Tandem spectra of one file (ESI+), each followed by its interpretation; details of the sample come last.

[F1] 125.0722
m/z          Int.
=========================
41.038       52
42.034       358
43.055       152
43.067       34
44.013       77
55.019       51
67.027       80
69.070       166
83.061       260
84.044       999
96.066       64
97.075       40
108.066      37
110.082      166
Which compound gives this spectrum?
Composition C6H9N2O+; not identified further. Estimated probability 0.91.
Fragment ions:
  m/z 41.038 C3H5+ loss of C3H4N2O
  m/z 42.034 C2H4N+ loss of C4H5NO
  m/z 43.055 C3H7+ loss of C3H2N2O
  m/z 44.013 CH2NO+ loss of C5H7N
  m/z 55.019 C3H3O+ loss of C3H6N2
  m/z 69.070 C5H9+ loss of CN2O
  m/z 83.061 C4H7N2+ loss of C2H2O
  m/z 84.044 C4H6NO+ loss of C2H3N
  m/z 97.075 C5H9N2+ loss of CO

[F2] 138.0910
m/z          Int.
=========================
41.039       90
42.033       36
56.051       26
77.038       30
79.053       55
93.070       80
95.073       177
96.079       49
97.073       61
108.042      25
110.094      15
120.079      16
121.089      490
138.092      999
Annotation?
C8H12NO+; most likely C8H11NO as [M+H]+. No structure assigned. Estimated probability 0.73.
Candidates, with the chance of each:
  2,4,6-Trimethylpyridine 1-oxide, Cc1cc(C)[n+]([O-])c(C)c1 as [M+H]+, p=0.25
  1-hydroxy-2,4,5-trimethylpyridin-1-ium, Cc1cc(C)[n+](O)cc1C as [M]+, p=0.13
  1-hydroxy-2,3,6-trimethylpyridin-1-ium, Cc1ccc(C)[n+](O)c1C as [M]+, p=0.09
  1-hydroxy-2,3,4-trimethylpyridin-1-ium, Cc1cc[n+](O)c(C)c1C as [M]+, p=0.07
  2,3,5-trimethyl-1-oxidopyridin-1-ium, Cc1cc(C)c(C)[n+]([O-])c1 as [M+H]+, p=0.04
  not listed, p=0.42
Fragment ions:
  m/z 41.039 C3H5+ loss of C5H7NO
  m/z 42.033 C2H4N+ loss of C6H8O
  m/z 77.038 C6H5+ loss of C2H7NO
  m/z 79.053 C6H7+ loss of C2H5NO
  m/z 93.070 C7H9+ loss of CH3NO
  m/z 121.089 C8H11N+•
  m/z 138.092 C8H12NO+ (precursor)

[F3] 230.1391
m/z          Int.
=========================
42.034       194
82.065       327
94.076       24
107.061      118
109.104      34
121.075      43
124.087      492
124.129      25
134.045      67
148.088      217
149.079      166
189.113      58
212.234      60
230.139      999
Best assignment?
Composition C12H16N5+; not identified further. Likely class: Diazines. Estimated probability 0.94.
Fragment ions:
  m/z 42.034 C2H4N+ loss of C10H12N4
  m/z 82.065 C5H8N+ loss of C7H8N4
  m/z 107.061 C6H7N2+ loss of C6H9N3
  m/z 121.075 C7H9N2+ loss of C5H7N3
  m/z 124.087 C6H10N3+ loss of C6H6N2
  m/z 148.088 C8H10N3+ loss of C4H6N2
  m/z 189.113 C10H13N4+ loss of C2H3N
  m/z 230.139 C12H16N5+ (precursor)

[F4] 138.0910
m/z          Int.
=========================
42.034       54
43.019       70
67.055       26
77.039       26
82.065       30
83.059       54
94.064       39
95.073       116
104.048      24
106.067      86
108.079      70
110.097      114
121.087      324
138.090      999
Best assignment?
C8H12NO+; most likely C8H11NO as [M+H]+. No structure assigned. Estimated probability 0.70.
Candidates, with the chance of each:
  2,4,6-Trimethylpyridine 1-oxide, Cc1cc(C)[n+]([O-])c(C)c1 as [M+H]+, p=0.24
  1-hydroxy-2,4,5-trimethylpyridin-1-ium, Cc1cc(C)[n+](O)cc1C as [M]+, p=0.13
  1-hydroxy-2,3,6-trimethylpyridin-1-ium, Cc1ccc(C)[n+](O)c1C as [M]+, p=0.09
  1-hydroxy-2,3,4-trimethylpyridin-1-ium, Cc1cc[n+](O)c(C)c1C as [M]+, p=0.07
  2,3,5-trimethyl-1-oxidopyridin-1-ium, Cc1cc(C)c(C)[n+]([O-])c1 as [M+H]+, p=0.04
  not listed, p=0.43
Fragment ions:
  m/z 42.034 C2H4N+ loss of C6H8O
  m/z 43.019 C2H3O+ loss of C6H9N
  m/z 67.055 C5H7+ loss of C3H5NO
  m/z 77.039 C6H5+ loss of C2H7NO
  m/z 82.065 C5H8N+ loss of C3H4O
  m/z 110.097 C7H12N+ loss of CO
  m/z 121.087 C8H11N+•
  m/z 138.090 C8H12NO+ (precursor)

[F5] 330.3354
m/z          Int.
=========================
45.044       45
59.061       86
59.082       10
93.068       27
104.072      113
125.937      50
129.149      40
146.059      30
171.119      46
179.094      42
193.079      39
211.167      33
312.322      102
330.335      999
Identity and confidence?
No annotation.

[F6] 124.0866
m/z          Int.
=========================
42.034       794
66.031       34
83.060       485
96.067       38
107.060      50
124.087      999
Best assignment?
Composition C6H10N3+; not identified further. Estimated probability 0.98.
Fragment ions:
  m/z 42.034 C2H4N+ loss of C4H6N2
  m/z 83.060 C4H7N2+ loss of C2H3N
  m/z 107.060 C6H7N2+ loss of NH3
  m/z 124.087 C6H10N3+ (precursor)

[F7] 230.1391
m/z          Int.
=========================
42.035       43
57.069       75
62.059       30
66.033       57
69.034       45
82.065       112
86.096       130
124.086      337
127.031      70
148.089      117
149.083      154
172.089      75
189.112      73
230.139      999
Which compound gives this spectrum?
Composition C12H16N5+; not identified further. Likely class: Diazines. Estimated probability 0.99.
Fragment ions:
  m/z 57.069 C4H9+ loss of C8H7N5
  m/z 66.033 C4H4N+ loss of C8H12N4
  m/z 82.065 C5H8N+ loss of C7H8N4
  m/z 86.096 C5H12N+ loss of C7H4N4
  m/z 124.086 C6H10N3+ loss of C6H6N2
  m/z 149.083 C7H9N4+ loss of C5H7N
  m/z 189.112 C10H13N4+ loss of C2H3N
  m/z 230.139 C12H16N5+ (precursor)

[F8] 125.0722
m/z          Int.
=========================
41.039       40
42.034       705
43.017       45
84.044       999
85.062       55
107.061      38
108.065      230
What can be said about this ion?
Composition C6H9N2O+; not identified further. Estimated probability 0.91.
Fragment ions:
  m/z 42.034 C2H4N+ loss of C4H5NO
  m/z 43.017 C2H3O+ loss of C4H6N2
  m/z 84.044 C4H6NO+ loss of C2H3N

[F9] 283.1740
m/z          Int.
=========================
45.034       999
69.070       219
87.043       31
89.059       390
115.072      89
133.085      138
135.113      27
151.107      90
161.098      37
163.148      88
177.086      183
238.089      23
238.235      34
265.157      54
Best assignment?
[M+H]+ of C12H26O7: Hexaethylene glycol, OCCOCCOCCOCCOCCOCCO. Likely class: Organooxygen compounds. Estimated probability 0.93.
Candidates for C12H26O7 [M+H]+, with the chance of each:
  Hexaethylene glycol, OCCOCCOCCOCCOCCOCCO, p=0.93
  not listed, p=0.07
Fragment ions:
  m/z 45.034 C2H5O+
  m/z 69.070 C5H9+
  m/z 89.059 C4H9O2+ loss of C8H18O5
  m/z 133.085 C6H13O3+ loss of C6H14O4

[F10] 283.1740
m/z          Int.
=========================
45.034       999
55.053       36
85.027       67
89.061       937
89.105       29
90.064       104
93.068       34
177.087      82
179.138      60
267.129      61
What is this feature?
[M+H]+ of C12H26O7: Hexaethylene glycol, OCCOCCOCCOCCOCCOCCO. Likely class: Organooxygen compounds. Estimated probability 0.94.
Candidates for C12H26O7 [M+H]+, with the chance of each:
  Hexaethylene glycol, OCCOCCOCCOCCOCCOCCO, p=0.94
  not listed, p=0.06
Fragment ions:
  m/z 45.034 C2H5O+
  m/z 89.061 C4H9O2+ loss of C8H18O5

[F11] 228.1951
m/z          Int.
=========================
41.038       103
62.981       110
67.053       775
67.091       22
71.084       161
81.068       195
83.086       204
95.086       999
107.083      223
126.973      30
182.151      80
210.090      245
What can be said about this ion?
Composition C13H26NO2+; not identified further. Estimated probability 1.00.
Fragment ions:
  m/z 41.038 C3H5+ loss of C10H21NO2
  m/z 67.053 C5H7+ loss of C8H19NO2
  m/z 71.084 C5H11+ loss of C8H15NO2
  m/z 83.086 C6H11+ loss of C7H15NO2
  m/z 95.086 C7H11+ loss of C6H15NO2

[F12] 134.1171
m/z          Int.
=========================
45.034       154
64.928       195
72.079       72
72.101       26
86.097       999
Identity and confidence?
C6H16NO2+; most likely C6H15NO2 as [M+H]+. No structure assigned. Estimated probability 0.92.
Fragment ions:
  m/z 45.034 C2H5O+ loss of C4H11NO
  m/z 86.097 C5H12N+ loss of CH4O2

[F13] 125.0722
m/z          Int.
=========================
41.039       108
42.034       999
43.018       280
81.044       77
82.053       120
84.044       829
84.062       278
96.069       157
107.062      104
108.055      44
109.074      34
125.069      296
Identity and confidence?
Composition C6H9N2O+; not identified further. Estimated probability 0.91.
Fragment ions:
  m/z 41.039 C3H5+ loss of C3H4N2O
  m/z 42.034 C2H4N+ loss of C4H5NO
  m/z 43.018 C2H3O+ loss of C4H6N2
  m/z 81.044 C4H5N2+ loss of C2H4O
  m/z 84.044 C4H6NO+ loss of C2H3N

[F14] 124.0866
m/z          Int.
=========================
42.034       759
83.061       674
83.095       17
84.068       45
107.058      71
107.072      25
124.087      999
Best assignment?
Composition C6H10N3+; not identified further. Estimated probability 1.00.
Fragment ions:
  m/z 42.034 C2H4N+ loss of C4H6N2
  m/z 83.061 C4H7N2+ loss of C2H3N
  m/z 124.087 C6H10N3+ (precursor)

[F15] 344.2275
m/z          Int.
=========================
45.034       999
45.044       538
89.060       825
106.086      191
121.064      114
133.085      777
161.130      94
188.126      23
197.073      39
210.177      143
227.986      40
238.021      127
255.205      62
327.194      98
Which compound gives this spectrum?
[M+NH4]+ of C14H30O8: heptaethylene glycol, OCCOCCOCCOCCOCCOCCOCCO. Likely class: Organooxygen compounds. Estimated probability 0.95.
Candidates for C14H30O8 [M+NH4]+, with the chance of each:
  heptaethylene glycol, OCCOCCOCCOCCOCCOCCOCCO, p=0.95
  not listed, p=0.05
Fragment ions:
  m/z 45.034 C2H5O+
  m/z 89.060 C4H9O2+
  m/z 121.064 C8H9O+
  m/z 133.085 C6H13O3+

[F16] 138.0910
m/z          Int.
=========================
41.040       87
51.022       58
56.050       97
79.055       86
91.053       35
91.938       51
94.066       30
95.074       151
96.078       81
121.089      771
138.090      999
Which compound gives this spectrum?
Composition C8H12NO+; not identified further. Estimated probability 0.99.
Candidates, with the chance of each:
  2,4,6-Trimethylpyridine 1-oxide, Cc1cc(C)[n+]([O-])c(C)c1 as [M+H]+, p=0.17
  1-hydroxy-3,4,5-trimethylpyridin-1-ium, Cc1c[n+](O)cc(C)c1C as [M]+, p=0.09
  1-hydroxy-2,3,4-trimethylpyridin-1-ium, Cc1cc[n+](O)c(C)c1C as [M]+, p=0.09
  1-hydroxy-2,3,6-trimethylpyridin-1-ium, Cc1ccc(C)[n+](O)c1C as [M]+, p=0.08
  2,4,5-trimethyl-1-oxidopyridin-1-ium, Cc1cc(C)[n+]([O-])cc1C as [M+H]+, p=0.04
  not listed, p=0.53
Fragment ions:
  m/z 51.022 C4H3+ loss of C4H9NO
  m/z 56.050 C3H6N+ loss of C5H6O
  m/z 121.089 C8H11N+•
  m/z 138.090 C8H12NO+ (precursor)

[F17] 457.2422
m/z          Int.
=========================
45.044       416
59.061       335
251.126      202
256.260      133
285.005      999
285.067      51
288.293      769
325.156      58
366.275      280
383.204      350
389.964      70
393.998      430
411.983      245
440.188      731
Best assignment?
No annotation.

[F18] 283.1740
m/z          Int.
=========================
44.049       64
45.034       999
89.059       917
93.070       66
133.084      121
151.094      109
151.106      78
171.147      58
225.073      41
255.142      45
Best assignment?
[M+H]+ of C12H26O7: Hexaethylene glycol, OCCOCCOCCOCCOCCOCCO. Likely class: Organooxygen compounds. Estimated probability 0.93.
Candidates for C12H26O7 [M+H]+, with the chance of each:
  Hexaethylene glycol, OCCOCCOCCOCCOCCOCCO, p=0.93
  not listed, p=0.07
Fragment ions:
  m/z 45.034 C2H5O+
  m/z 89.059 C4H9O2+ loss of C8H18O5
  m/z 93.070 C7H9+ loss of C5H18O7
  m/z 255.142 C10H23O7+ loss of C2H4

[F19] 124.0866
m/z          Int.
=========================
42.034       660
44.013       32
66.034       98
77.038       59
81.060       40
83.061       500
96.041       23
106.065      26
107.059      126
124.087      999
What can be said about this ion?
Composition C6H10N3+; not identified further. Estimated probability 1.00.
Fragment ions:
  m/z 42.034 C2H4N+ loss of C4H6N2
  m/z 66.034 C4H4N+ loss of C2H6N2
  m/z 83.061 C4H7N2+ loss of C2H3N
  m/z 107.059 C6H7N2+ loss of NH3
  m/z 124.087 C6H10N3+ (precursor)

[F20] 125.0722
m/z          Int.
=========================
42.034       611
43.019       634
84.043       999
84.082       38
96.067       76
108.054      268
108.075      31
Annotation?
Composition C6H9N2O+; not identified further. Estimated probability 0.91.
Fragment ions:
  m/z 42.034 C2H4N+ loss of C4H5NO
  m/z 43.019 C2H3O+ loss of C4H6N2
  m/z 84.043 C4H6NO+ loss of C2H3N

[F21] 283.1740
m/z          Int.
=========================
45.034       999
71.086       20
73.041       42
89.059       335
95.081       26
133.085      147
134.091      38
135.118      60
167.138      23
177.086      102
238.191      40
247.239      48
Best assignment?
[M+H]+ of C12H26O7: Hexaethylene glycol, OCCOCCOCCOCCOCCOCCO. Likely class: Organooxygen compounds. Estimated probability 0.95.
Candidates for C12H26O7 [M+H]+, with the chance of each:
  Hexaethylene glycol, OCCOCCOCCOCCOCCOCCO, p=0.95
  not listed, p=0.05
Fragment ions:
  m/z 45.034 C2H5O+
  m/z 89.059 C4H9O2+ loss of C8H18O5
  m/z 133.085 C6H13O3+ loss of C6H14O4
  m/z 135.118 C10H15+ loss of C2H12O7

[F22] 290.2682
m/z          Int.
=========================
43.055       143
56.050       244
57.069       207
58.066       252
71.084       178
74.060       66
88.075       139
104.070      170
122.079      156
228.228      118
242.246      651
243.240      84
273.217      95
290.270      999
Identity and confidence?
Composition C16H36NO3+; not identified further. Likely class: Organonitrogen compounds. Estimated probability 1.00.
Candidates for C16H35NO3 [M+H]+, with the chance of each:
  N,N-bis(2-hydroxyethyl)dodecan-1-amine oxide, CCCCCCCCCCCC[N+]([O-])(CCO)CCO, p=0.51
  not listed, p=0.49
Fragment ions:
  m/z 43.055 C3H7+
  m/z 56.050 C3H6N+
  m/z 57.069 C4H9+
  m/z 58.066 C3H8N+
  m/z 74.060 C3H8NO+
  m/z 88.075 C4H10NO+
  m/z 104.070 C4H10NO2+ loss of C12H26O
  m/z 242.246 C15H32NO+ loss of CH4O2
  m/z 290.270 C16H36NO3+ (precursor)

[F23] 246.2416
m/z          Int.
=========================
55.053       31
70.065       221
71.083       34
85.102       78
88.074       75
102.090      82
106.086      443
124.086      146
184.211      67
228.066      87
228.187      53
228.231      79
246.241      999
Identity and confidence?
Composition C14H32NO2+; not identified further. Likely class: Fatty Acyls. Estimated probability 1.00.
Fragment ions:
  m/z 55.053 C4H7+ loss of C10H25NO2
  m/z 85.102 C6H13+ loss of C8H19NO2
  m/z 228.231 C14H30NO+ loss of H2O
  m/z 246.241 C14H32NO2+ (precursor)

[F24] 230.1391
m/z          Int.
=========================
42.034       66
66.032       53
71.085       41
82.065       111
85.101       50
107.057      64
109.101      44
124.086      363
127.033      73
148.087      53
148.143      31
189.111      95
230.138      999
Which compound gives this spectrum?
Composition C12H16N5+; not identified further. Likely class: Diazines. Estimated probability 0.94.
Fragment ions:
  m/z 42.034 C2H4N+ loss of C10H12N4
  m/z 71.085 C5H11+ loss of C7H5N5
  m/z 82.065 C5H8N+ loss of C7H8N4
  m/z 85.101 C6H13+ loss of C6H3N5
  m/z 109.101 C8H13+ loss of C4H3N5
  m/z 124.086 C6H10N3+ loss of C6H6N2
  m/z 148.087 C8H10N3+ loss of C4H6N2
  m/z 230.138 C12H16N5+ (precursor)

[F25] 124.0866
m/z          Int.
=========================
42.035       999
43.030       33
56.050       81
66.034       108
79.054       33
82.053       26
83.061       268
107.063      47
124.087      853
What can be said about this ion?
Composition C6H10N3+; not identified further. Estimated probability 1.00.
Fragment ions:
  m/z 42.035 C2H4N+ loss of C4H6N2
  m/z 56.050 C3H6N+ loss of C3H4N2
  m/z 66.034 C4H4N+ loss of C2H6N2
  m/z 83.061 C4H7N2+ loss of C2H3N
  m/z 124.087 C6H10N3+ (precursor)

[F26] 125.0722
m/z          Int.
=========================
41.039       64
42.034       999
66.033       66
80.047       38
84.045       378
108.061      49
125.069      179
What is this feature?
Composition C6H9N2O+; not identified further. Estimated probability 0.91.
Fragment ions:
  m/z 41.039 C3H5+ loss of C3H4N2O
  m/z 42.034 C2H4N+ loss of C4H5NO
  m/z 66.033 C4H4N+ loss of C2H5NO
  m/z 84.045 C4H6NO+ loss of C2H3N

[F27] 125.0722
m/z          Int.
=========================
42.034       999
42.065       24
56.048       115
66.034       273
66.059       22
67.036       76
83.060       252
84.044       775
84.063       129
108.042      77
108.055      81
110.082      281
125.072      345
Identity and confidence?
Composition C6H9N2O+; not identified further. Estimated probability 0.91.
Fragment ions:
  m/z 42.034 C2H4N+ loss of C4H5NO
  m/z 56.048 C3H6N+ loss of C3H3NO
  m/z 66.034 C4H4N+ loss of C2H5NO
  m/z 83.060 C4H7N2+ loss of C2H2O
  m/z 84.044 C4H6NO+ loss of C2H3N

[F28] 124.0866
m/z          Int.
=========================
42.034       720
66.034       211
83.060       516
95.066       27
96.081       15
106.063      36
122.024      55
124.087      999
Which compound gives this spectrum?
Composition C6H10N3+; not identified further. Estimated probability 0.98.
Fragment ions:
  m/z 42.034 C2H4N+ loss of C4H6N2
  m/z 66.034 C4H4N+ loss of C2H6N2
  m/z 83.060 C4H7N2+ loss of C2H3N
  m/z 124.087 C6H10N3+ (precursor)

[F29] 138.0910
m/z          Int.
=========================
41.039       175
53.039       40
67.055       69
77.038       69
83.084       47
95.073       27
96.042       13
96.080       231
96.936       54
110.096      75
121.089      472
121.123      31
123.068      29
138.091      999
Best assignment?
Composition C8H12NO+; not identified further. Estimated probability 0.99.
Candidates, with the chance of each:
  2,4,6-Trimethylpyridine 1-oxide, Cc1cc(C)[n+]([O-])c(C)c1 as [M+H]+, p=0.17
  1-hydroxy-3,4,5-trimethylpyridin-1-ium, Cc1c[n+](O)cc(C)c1C as [M]+, p=0.09
  1-hydroxy-2,3,4-trimethylpyridin-1-ium, Cc1cc[n+](O)c(C)c1C as [M]+, p=0.09
  1-hydroxy-2,3,6-trimethylpyridin-1-ium, Cc1ccc(C)[n+](O)c1C as [M]+, p=0.08
  2,4,5-trimethyl-1-oxidopyridin-1-ium, Cc1cc(C)[n+]([O-])cc1C as [M+H]+, p=0.04
  not listed, p=0.53
Fragment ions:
  m/z 41.039 C3H5+ loss of C5H7NO
  m/z 53.039 C4H5+ loss of C4H7NO
  m/z 67.055 C5H7+ loss of C3H5NO
  m/z 77.038 C6H5+ loss of C2H7NO
  m/z 96.080 C6H10N+ loss of C2H2O
  m/z 110.096 C7H12N+ loss of CO
  m/z 121.089 C8H11N+•
  m/z 138.091 C8H12NO+ (precursor)

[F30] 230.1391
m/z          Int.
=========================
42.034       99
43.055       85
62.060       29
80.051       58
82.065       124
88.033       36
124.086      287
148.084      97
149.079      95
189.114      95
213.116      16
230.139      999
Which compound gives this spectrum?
Composition C12H16N5+; not identified further. Likely class: Diazines. Estimated probability 0.94.
Fragment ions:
  m/z 42.034 C2H4N+ loss of C10H12N4
  m/z 43.055 C3H7+ loss of C9H9N5
  m/z 82.065 C5H8N+ loss of C7H8N4
  m/z 124.086 C6H10N3+ loss of C6H6N2
  m/z 189.114 C10H13N4+ loss of C2H3N
  m/z 230.139 C12H16N5+ (precursor)

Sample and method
Organism or sample type: Homo sapiens
Mass spectrometer: 6545 Q-TOF LC/MS
Study: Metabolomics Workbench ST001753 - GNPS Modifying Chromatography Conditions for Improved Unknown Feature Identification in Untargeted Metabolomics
